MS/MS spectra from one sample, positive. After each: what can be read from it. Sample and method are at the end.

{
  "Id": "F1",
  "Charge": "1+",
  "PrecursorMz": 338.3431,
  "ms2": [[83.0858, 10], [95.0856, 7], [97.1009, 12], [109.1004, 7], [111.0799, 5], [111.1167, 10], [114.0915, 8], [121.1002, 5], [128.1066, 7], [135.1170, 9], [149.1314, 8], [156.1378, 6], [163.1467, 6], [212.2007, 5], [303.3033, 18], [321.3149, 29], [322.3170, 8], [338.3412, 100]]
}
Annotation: The ion is C22H44NO+. Class: Fatty Acyls. RT 12.9 min.
Fragment ions: 83.0858: C6H11+; 95.0856: C7H11+; 97.1009: C7H13+; 109.1004: C8H13+; 111.0799: C7H11O+; 111.1167: C8H15+; 114.0915: C6H12NO+; 128.1066: C7H14NO+; 156.1378: C9H18NO+; 212.2007: C13H26NO+; 303.3033: C22H39+ (H2O + NH3 lost); 321.3149: C22H41O+ (NH3 lost); 338.3412: C22H44NO+ precursor

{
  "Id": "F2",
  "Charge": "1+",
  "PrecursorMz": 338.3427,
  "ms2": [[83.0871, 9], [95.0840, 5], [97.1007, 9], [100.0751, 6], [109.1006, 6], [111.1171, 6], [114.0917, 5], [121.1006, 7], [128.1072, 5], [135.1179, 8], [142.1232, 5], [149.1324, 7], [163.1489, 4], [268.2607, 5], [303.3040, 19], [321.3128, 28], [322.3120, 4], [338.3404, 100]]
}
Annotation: The ion is C22H44NO+. Class: Fatty Acyls. RT 12.9 min.
Fragment ions: 83.0871: C6H11+; 95.0840: C7H11+; 97.1007: C7H13+; 100.0751: C5H10NO+; 109.1006: C8H13+; 111.1171: C8H15+; 114.0917: C6H12NO+; 128.1072: C7H14NO+; 142.1232: C8H16NO+; 268.2607: C17H34NO+ (C5H10 lost); 303.3040: C22H39+ (H2O + NH3 lost); 321.3128: C22H41O+ (NH3 lost); 322.3120: C21H40NO+ (CH4 lost); 338.3404: C22H44NO+ precursor

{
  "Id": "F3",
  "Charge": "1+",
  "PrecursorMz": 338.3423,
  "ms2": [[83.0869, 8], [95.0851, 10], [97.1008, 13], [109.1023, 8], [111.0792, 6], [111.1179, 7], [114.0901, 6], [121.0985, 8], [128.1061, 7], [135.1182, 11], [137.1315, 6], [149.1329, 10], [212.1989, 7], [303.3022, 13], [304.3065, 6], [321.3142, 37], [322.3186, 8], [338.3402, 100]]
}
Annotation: The ion is C22H44NO+. Class: Fatty Acyls. RT 12.9 min.
Fragment ions: 83.0869: C6H11+; 95.0851: C7H11+; 97.1008: C7H13+; 109.1023: C8H13+; 111.0792: C7H11O+; 111.1179: C8H15+; 114.0901: C6H12NO+; 128.1061: C7H14NO+; 212.1989: C13H26NO+; 303.3022: C22H39+ (H2O + NH3 lost); 321.3142: C22H41O+ (NH3 lost); 338.3402: C22H44NO+ precursor

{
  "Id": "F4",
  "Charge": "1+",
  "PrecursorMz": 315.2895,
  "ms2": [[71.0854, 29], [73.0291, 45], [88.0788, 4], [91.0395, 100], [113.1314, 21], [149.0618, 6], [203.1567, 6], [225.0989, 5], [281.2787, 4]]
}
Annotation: Ion C19H39O3+, likely [M+H]+ of C19H38O3; structure open. Class: Fatty Acyls. RT 12.9 min.
Fragment ions: 71.0854: C5H11+; 73.0291: C3H5O2+; 91.0395: C3H7O3+; 113.1314: C8H17+
Chance of each structure for C19H38O3 [M+H]+: 0.10 2-ethylhexyl 3-(2-ethylhexoxy)propanoate, CCCCC(CC)COCCC(=O)OCC(CC)CCCC; 0.90 not listed

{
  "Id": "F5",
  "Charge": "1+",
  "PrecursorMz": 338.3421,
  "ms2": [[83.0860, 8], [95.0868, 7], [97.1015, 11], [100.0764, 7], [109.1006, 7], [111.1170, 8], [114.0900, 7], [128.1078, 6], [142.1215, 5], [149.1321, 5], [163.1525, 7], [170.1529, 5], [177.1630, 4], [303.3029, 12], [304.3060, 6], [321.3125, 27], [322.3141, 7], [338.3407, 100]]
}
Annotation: Ion C22H44NO+, likely [M+H]+ of C22H43NO; structure open. Class: Fatty Acyls. RT 13.0 min.
Fragment ions: 83.0860: C6H11+; 95.0868: C7H11+; 97.1015: C7H13+; 100.0764: C5H10NO+; 109.1006: C8H13+; 111.1170: C8H15+; 114.0900: C6H12NO+; 128.1078: C7H14NO+; 142.1215: C8H16NO+; 170.1529: C10H20NO+; 303.3029: C22H39+ (H2O + NH3 lost); 321.3125: C22H41O+ (NH3 lost); 338.3407: C22H44NO+ precursor

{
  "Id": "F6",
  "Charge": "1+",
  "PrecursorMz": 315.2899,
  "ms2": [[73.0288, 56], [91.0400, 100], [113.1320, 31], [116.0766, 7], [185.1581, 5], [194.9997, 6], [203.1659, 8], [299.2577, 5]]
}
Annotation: Ion C19H39O3+, likely [M+H]+ of C19H38O3; structure open. Class: Fatty Acyls. RT 13.0 min.
Fragment ions: 73.0288: C3H5O2+; 91.0400: C3H7O3+; 113.1320: C8H17+; 299.2577: C18H35O3+ (CH4 lost)
Chance of each structure for C19H38O3 [M+H]+: 0.10 2-ethylhexyl 3-(2-ethylhexoxy)propanoate, CCCCC(CC)COCCC(=O)OCC(CC)CCCC; 0.90 not listed

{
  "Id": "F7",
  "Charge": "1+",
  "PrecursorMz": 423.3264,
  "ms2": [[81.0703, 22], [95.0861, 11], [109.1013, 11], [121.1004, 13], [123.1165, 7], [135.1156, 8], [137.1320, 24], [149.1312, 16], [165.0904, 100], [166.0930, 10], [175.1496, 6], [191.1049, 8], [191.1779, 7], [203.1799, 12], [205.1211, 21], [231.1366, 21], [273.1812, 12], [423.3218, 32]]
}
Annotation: The ion is C29H43O2+. Class: Prenol lipids. RT 13.0 min.
Fragment ions: 81.0703: C6H9+; 95.0861: C7H11+; 109.1013: C8H13+; 165.0904: C10H13O2+; 175.1496: C13H19+; 191.1049: C12H15O2+; 205.1211: C13H17O2+; 231.1366: C15H19O2+; 423.3218: C29H43O2+ precursor
Chance of each structure: 0.30 Vatiquinone, CC(C)=CCCC(C)=CCCC(C)=CCCC(C)(O)CCC1=C(C)C(=O)C(C)=C(C)C1=O as [M+H-H2O]+; 0.10 CC(C)=CCCC(C)=CC=CC(C)=CCCC1(C)CCc2c(C)c(O)c(C)c(C)c2O1 as [M+H]+; 0.60 not listed

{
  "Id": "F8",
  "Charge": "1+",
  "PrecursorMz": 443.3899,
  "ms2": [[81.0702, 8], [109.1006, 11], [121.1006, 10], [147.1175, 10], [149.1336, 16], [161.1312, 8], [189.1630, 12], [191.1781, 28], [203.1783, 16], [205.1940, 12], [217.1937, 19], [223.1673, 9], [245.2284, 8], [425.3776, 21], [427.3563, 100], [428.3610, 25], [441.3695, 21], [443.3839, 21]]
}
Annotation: Ion C30H51O2+, likely [M+H]+ of C30H50O2; structure open. RT 13.0 min.
Fragment ions: 81.0702: C6H9+; 109.1006: C8H13+; 147.1175: C11H15+; 161.1312: C12H17+; 205.1940: C15H25+; 217.1937: C16H25+; 223.1673: C14H23O2+; 245.2284: C18H29+; 425.3776: C30H49O+ (H2O lost); 427.3563: C29H47O2+ (CH4 lost); 443.3839: C30H51O2+ precursor
Chance of each structure for C30H50O2 [M+H]+: 0.06 3-epi-glochidiol, C=C(C)C1CCC2(C)CCC3(C)C(CCC4C5(C)C(O)CC(O)C(C)(C)C5CCC43C)C12; 0.05 Betulin, C=C(C)C1CCC2(CO)CCC3(C)C(CCC4C5(C)CCC(O)C(C)(C)C5CCC43C)C12; 0.04 24-hydroxy-beta-amyrin, CC1(C)CCC2(C)CCC3(C)C(=CCC4C5(C)CCC(O)C(C)(CO)C5CCC43C)C2C1; 0.85 not listed

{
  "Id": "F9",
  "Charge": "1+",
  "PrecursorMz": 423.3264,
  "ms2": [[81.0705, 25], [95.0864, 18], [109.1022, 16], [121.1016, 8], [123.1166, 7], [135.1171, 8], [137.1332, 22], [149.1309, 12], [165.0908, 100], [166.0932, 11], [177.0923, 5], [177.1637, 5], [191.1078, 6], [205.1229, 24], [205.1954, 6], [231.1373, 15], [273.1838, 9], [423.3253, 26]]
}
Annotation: The ion is C29H43O2+. Class: Prenol lipids. RT 13.0 min.
Fragment ions: 81.0705: C6H9+; 95.0864: C7H11+; 109.1022: C8H13+; 165.0908: C10H13O2+; 177.0923: C11H13O2+; 191.1078: C12H15O2+; 205.1229: C13H17O2+; 205.1954: C15H25+; 231.1373: C15H19O2+; 273.1838: C18H25O2+; 423.3253: C29H43O2+ precursor
Chance of each structure: 0.30 Vatiquinone, CC(C)=CCCC(C)=CCCC(C)=CCCC(C)(O)CCC1=C(C)C(=O)C(C)=C(C)C1=O as [M+H-H2O]+; 0.10 CC(C)=CCCC(C)=CC=CC(C)=CCCC1(C)CCc2c(C)c(O)c(C)c(C)c2O1 as [M+H]+; 0.60 not listed

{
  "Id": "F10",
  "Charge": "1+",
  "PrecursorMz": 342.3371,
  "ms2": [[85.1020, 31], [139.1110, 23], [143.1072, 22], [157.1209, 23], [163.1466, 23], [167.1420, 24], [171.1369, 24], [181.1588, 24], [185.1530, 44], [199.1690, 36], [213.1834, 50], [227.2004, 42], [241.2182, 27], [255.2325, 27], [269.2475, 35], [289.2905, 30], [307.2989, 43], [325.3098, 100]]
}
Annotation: The ion is C21H44NO2+. RT 13.1 min.
Fragment ions: 85.1020: C6H13+; 139.1110: C9H15O+; 143.1072: C8H15O2+; 157.1209: C9H17O2+; 167.1420: C11H19O+; 171.1369: C10H19O2+; 181.1588: C12H21O+; 185.1530: C11H21O2+; 199.1690: C12H23O2+; 213.1834: C13H25O2+; 227.2004: C14H27O2+; 241.2182: C15H29O2+; 255.2325: C16H31O2+ (C5H13N lost); 269.2475: C17H33O2+ (C4H11N lost); 289.2905: C21H37+ (2 H2O + NH3 lost); 307.2989: C21H39O+ (H2O + NH3 lost); 325.3098: C21H41O2+ (NH3 lost)
Chance of each structure for C21H40O2 [M+NH4]+: 0.10 10-[(1R,2S)-2-octylcyclopropyl]decanoic acid, CCCCCCCCC1CC1CCCCCCCCCC(=O)O; 0.90 not listed

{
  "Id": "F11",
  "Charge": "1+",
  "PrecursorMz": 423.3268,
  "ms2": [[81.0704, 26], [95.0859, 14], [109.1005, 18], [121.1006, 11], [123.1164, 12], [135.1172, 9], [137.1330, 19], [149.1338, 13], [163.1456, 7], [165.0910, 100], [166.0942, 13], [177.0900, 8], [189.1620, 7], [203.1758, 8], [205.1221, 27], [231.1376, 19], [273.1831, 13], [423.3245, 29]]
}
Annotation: The ion is C29H43O2+. Class: Prenol lipids. RT 13.1 min.
Fragment ions: 81.0704: C6H9+; 95.0859: C7H11+; 109.1005: C8H13+; 165.0910: C10H13O2+; 177.0900: C11H13O2+; 205.1221: C13H17O2+; 231.1376: C15H19O2+; 273.1831: C18H25O2+; 423.3245: C29H43O2+ precursor
Chance of each structure: 0.30 Vatiquinone, CC(C)=CCCC(C)=CCCC(C)=CCCC(C)(O)CCC1=C(C)C(=O)C(C)=C(C)C1=O as [M+H-H2O]+; 0.10 CC(C)=CCCC(C)=CC=CC(C)=CCCC1(C)CCc2c(C)c(O)c(C)c(C)c2O1 as [M+H]+; 0.60 not listed

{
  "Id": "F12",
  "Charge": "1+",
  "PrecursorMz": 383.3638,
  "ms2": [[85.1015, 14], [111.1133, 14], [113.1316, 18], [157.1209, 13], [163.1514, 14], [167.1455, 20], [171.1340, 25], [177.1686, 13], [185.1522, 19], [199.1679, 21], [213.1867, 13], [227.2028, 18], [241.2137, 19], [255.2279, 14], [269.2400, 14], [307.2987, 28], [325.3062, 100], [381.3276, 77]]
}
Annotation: The ion is C23H47N2O2+. This ion alone may not settle the call. RT 13.1 min.
Fragment ions: 85.1015: C6H13+; 113.1316: C8H17+; 157.1209: C9H17O2+; 185.1522: C11H21O2+; 199.1679: C12H23O2+; 213.1867: C13H25O2+; 227.2028: C14H27O2+; 241.2137: C15H29O2+; 307.2987: C21H39O+ (C2H8N2O lost); 325.3062: C21H41O2+ (C2H6N2 lost)

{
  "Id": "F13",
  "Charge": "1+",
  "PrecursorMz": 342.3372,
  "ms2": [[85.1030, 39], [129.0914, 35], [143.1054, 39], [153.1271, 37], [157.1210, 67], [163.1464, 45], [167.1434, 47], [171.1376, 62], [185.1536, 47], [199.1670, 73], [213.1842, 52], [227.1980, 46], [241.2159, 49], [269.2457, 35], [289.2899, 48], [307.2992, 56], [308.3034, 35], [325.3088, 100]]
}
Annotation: Best ion formula, uncertain: C21H44NO2+. RT 13.1 min.
Fragment ions: 129.0914: C7H13O2+; 143.1054: C8H15O2+; 153.1271: C10H17O+; 157.1210: C9H17O2+; 167.1434: C11H19O+; 171.1376: C10H19O2+; 185.1536: C11H21O2+; 199.1670: C12H23O2+; 213.1842: C13H25O2+; 227.1980: C14H27O2+; 241.2159: C15H29O2+; 269.2457: C17H33O2+ (C4H11N lost); 289.2899: C21H37+ (2 H2O + NH3 lost); 307.2992: C21H39O+ (H2O + NH3 lost); 325.3088: C21H41O2+ (NH3 lost)

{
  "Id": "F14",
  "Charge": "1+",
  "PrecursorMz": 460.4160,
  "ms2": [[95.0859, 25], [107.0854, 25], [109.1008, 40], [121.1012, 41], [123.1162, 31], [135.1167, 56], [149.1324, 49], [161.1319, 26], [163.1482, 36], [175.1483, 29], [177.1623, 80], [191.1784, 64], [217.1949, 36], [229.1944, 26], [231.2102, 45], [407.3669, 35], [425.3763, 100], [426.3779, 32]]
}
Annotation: Ion C30H54NO2+, likely [M+NH4]+ of C30H50O2; structure open. Class: Prenol lipids. RT 13.2 min.
Fragment ions: 95.0859: C7H11+; 107.0854: C8H11+; 109.1008: C8H13+; 161.1319: C12H17+; 175.1483: C13H19+; 217.1949: C16H25+; 229.1944: C17H25+; 231.2102: C17H27+; 407.3669: C30H47+ (2 H2O + NH3 lost); 425.3763: C30H49O+ (H2O + NH3 lost)
Chance of each structure for C30H50O2 [M+NH4]+: 0.10 diepoxysqualene, CC(=CCCC=C(C)CCC=C(C)CCC1OC1(C)C)CCC=C(C)CCC1OC1(C)C; 0.04 CC(=CCCC=C(C)CCC1OC1(C)C)CCC=C(C)CCC=C(C)CCC1OC1(C)C; 0.03 Lup-20(29)-ene-2alpha,3beta-diol, C=C(C)C1CCC2(C)CCC3(C)C(CCC4C5(C)CC(O)C(O)C(C)(C)C5CCC43C)C12; 0.83 not listed

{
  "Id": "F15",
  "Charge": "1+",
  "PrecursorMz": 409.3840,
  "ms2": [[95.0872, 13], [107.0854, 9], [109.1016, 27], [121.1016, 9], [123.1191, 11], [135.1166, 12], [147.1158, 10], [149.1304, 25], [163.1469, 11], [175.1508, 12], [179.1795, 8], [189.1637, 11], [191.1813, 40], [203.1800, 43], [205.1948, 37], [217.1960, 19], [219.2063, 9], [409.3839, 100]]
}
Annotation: The ion is C30H49+. RT 13.2 min.
Fragment ions: 95.0872: C7H11+; 107.0854: C8H11+; 109.1016: C8H13+; 147.1158: C11H15+; 179.1795: C13H23+; 205.1948: C15H25+; 217.1960: C16H25+; 409.3839: C30H49+ precursor

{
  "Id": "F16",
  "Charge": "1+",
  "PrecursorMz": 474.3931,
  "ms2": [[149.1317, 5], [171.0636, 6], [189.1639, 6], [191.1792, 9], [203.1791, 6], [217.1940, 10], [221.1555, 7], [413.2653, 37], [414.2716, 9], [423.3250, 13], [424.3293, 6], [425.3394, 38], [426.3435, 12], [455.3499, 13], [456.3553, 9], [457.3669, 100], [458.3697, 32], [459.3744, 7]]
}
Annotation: Ion C30H52NO3+, likely [M+NH4]+ of C30H48O3; structure open. RT 13.3 min.
Fragment ions: 217.1940: C16H25+; 221.1555: C14H21O2+; 425.3394: C29H45O2+ (CH7NO lost); 457.3669: C30H49O3+ (NH3 lost)

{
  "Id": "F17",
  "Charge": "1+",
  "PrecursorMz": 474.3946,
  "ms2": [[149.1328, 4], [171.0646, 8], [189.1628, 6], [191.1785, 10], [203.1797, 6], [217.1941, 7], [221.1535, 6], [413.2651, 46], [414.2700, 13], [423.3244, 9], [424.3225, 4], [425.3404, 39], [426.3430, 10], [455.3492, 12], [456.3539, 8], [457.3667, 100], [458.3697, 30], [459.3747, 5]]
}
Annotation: Ion C30H52NO3+, likely [M+NH4]+ of C30H48O3; structure open. RT 13.3 min.
Fragment ions: 217.1941: C16H25+; 221.1535: C14H21O2+; 425.3404: C29H45O2+ (CH7NO lost); 457.3667: C30H49O3+ (NH3 lost)

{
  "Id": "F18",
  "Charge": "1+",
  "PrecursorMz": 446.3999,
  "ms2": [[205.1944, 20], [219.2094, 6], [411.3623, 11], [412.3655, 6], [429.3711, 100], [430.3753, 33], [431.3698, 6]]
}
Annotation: The ion is C29H52NO2+. RT 13.4 min.
Fragment ions: 205.1944: C15H25+; 219.2094: C16H27+; 411.3623: C29H47O+ (H2O + NH3 lost); 429.3711: C29H49O2+ (NH3 lost)

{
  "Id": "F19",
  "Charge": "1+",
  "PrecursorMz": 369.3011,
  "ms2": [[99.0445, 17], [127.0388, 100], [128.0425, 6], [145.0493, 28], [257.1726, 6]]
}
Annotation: Ion C22H41O4+, likely [M+H]+ of C22H40O4; structure open. Class: Fatty Acyls. RT 13.4 min.
Fragment ions: 99.0445: C5H7O2+; 127.0388: C6H7O3+; 145.0493: C6H9O4+; 257.1726: C14H25O4+

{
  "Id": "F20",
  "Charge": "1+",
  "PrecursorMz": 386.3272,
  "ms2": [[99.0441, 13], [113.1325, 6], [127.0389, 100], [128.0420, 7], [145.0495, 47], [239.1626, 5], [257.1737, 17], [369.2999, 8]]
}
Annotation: Ion C22H44NO4+, likely [M+NH4]+ of C22H40O4; structure open. Class: Fatty Acyls. RT 13.4 min.
Fragment ions: 99.0441: C5H7O2+; 113.1325: C8H17+; 127.0389: C6H7O3+; 145.0495: C6H9O4+; 257.1737: C14H25O4+; 369.2999: C22H41O4+ (NH3 lost)

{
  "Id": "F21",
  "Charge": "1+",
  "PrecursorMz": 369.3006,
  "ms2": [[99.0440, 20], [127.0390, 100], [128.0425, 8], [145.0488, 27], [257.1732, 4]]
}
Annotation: Ion C22H41O4+, likely [M+H]+ of C22H40O4; structure open. RT 13.5 min.
Fragment ions: 99.0440: C5H7O2+; 127.0390: C6H7O3+; 145.0488: C6H9O4+; 257.1732: C14H25O4+

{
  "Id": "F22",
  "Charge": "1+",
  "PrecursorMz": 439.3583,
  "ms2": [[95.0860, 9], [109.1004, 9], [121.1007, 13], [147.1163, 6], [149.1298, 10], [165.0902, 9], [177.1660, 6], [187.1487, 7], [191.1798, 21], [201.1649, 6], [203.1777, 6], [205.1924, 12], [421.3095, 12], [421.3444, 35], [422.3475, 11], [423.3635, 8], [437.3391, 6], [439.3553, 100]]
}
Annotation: The ion is C30H47O2+. RT 13.5 min.
Fragment ions: 95.0860: C7H11+; 109.1004: C8H13+; 147.1163: C11H15+; 165.0902: C10H13O2+; 187.1487: C14H19+; 201.1649: C15H21+; 205.1924: C15H25+; 421.3444: C30H45O+ (H2O lost); 439.3553: C30H47O2+ precursor

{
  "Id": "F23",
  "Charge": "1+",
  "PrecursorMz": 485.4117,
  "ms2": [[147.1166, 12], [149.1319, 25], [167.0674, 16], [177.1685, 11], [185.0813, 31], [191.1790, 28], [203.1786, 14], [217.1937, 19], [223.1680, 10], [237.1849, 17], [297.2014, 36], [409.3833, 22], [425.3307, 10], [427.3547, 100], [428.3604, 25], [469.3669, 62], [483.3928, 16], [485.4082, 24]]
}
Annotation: The ion is C31H53N2O2+. This ion alone may not settle the call. RT 13.6 min.
Fragment ions: 147.1166: C11H15+; 217.1937: C16H25+; 223.1680: C14H23O2+; 237.1849: C15H25O2+; 409.3833: C30H49+ (CH4N2O2 lost); 427.3547: C29H47O2+ (C2H6N2 lost); 485.4082: C31H53N2O2+ precursor

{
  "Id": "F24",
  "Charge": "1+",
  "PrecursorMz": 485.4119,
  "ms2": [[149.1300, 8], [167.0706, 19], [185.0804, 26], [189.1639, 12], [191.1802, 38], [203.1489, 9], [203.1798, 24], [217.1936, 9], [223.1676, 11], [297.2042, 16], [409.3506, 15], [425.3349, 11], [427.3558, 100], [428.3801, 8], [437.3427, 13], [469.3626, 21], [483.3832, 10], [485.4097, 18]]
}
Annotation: The ion is C31H53N2O2+. This ion alone may not settle the call. RT 13.6 min.
Fragment ions: 217.1936: C16H25+; 223.1676: C14H23O2+; 409.3506: C29H45O+ (C2H8N2O lost); 427.3558: C29H47O2+ (C2H6N2 lost); 485.4097: C31H53N2O2+ precursor

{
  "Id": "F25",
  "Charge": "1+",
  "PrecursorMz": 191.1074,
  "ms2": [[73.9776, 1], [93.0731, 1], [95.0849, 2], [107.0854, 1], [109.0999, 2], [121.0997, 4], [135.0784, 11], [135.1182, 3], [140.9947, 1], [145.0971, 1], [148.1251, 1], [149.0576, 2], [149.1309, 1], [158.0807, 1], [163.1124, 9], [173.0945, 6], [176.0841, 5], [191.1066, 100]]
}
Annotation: The ion is C12H15O2+. RT 13.7 min.
Fragment ions: 95.0849: C7H11+ (C5H4O2 lost); 107.0854: C8H11+ (C4H4O2 lost); 109.0999: C8H13+ (C4H2O2 lost); 135.0784: C9H11O+ (C3H4O lost); 149.0576: C9H9O2+ (C3H6 lost); 163.1124: C11H15O+ (CO lost); 173.0945: C12H13O+ (H2O lost); 191.1066: C12H15O2+ precursor

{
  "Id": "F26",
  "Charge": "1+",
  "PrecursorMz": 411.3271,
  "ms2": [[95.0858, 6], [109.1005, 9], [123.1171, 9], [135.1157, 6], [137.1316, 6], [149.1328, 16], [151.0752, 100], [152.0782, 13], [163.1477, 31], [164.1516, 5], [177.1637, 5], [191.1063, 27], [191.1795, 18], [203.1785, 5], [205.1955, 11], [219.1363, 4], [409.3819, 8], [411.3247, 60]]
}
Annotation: The ion is C28H43O2+. Class: Prenol lipids. RT 13.7 min.
Fragment ions: 95.0858: C7H11+; 109.1005: C8H13+; 151.0752: C9H11O2+; 191.1063: C12H15O2+; 205.1955: C15H25+; 219.1363: C14H19O2+; 411.3247: C28H43O2+ precursor

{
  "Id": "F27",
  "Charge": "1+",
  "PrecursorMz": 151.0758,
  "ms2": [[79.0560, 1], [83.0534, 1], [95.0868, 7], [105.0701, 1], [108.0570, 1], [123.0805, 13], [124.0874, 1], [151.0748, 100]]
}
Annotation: Best ion formula, uncertain: C9H11O2+. RT 13.7 min.
Fragment ions: 79.0560: C6H7+ (C3H4O2 lost); 95.0868: C7H11+ (C2O2 lost); 105.0701: C8H9+ (CH2O2 lost); 123.0805: C8H11O+ (CO lost); 151.0748: C9H11O2+ precursor

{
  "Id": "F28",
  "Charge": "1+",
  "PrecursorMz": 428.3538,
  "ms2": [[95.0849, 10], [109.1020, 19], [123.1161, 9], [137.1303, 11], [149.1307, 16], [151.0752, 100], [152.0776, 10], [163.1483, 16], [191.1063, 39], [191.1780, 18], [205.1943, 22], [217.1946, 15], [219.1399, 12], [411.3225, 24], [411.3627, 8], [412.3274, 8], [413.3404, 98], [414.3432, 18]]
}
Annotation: The ion is C28H46NO2+. RT 13.8 min.
Fragment ions: 95.0849: C7H11+; 109.1020: C8H13+; 151.0752: C9H11O2+; 191.1063: C12H15O2+; 205.1943: C15H25+; 217.1946: C16H25+; 219.1399: C14H19O2+; 411.3225: C28H43O2+ (NH3 lost)

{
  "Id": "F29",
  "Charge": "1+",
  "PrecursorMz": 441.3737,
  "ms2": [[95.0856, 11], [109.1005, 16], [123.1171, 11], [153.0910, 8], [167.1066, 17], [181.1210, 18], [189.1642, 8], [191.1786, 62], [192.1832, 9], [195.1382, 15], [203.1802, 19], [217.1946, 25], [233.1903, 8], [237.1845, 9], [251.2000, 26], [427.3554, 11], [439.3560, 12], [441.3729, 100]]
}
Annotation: The ion is C30H49O2+. RT 13.9 min.
Fragment ions: 95.0856: C7H11+; 109.1005: C8H13+; 153.0910: C9H13O2+; 167.1066: C10H15O2+; 181.1210: C11H17O2+; 195.1382: C12H19O2+; 217.1946: C16H25+; 233.1903: C16H25O+; 237.1845: C15H25O2+; 251.2000: C16H27O2+; 427.3554: C29H47O2+ (CH2 lost); 441.3729: C30H49O2+ precursor

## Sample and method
Sample origin: Euphorbia platyclada
Acquired on: Maxis II q-TOF
Preparation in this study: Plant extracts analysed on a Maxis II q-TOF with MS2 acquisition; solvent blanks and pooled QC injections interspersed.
Material: stem
Title: Various plant parts
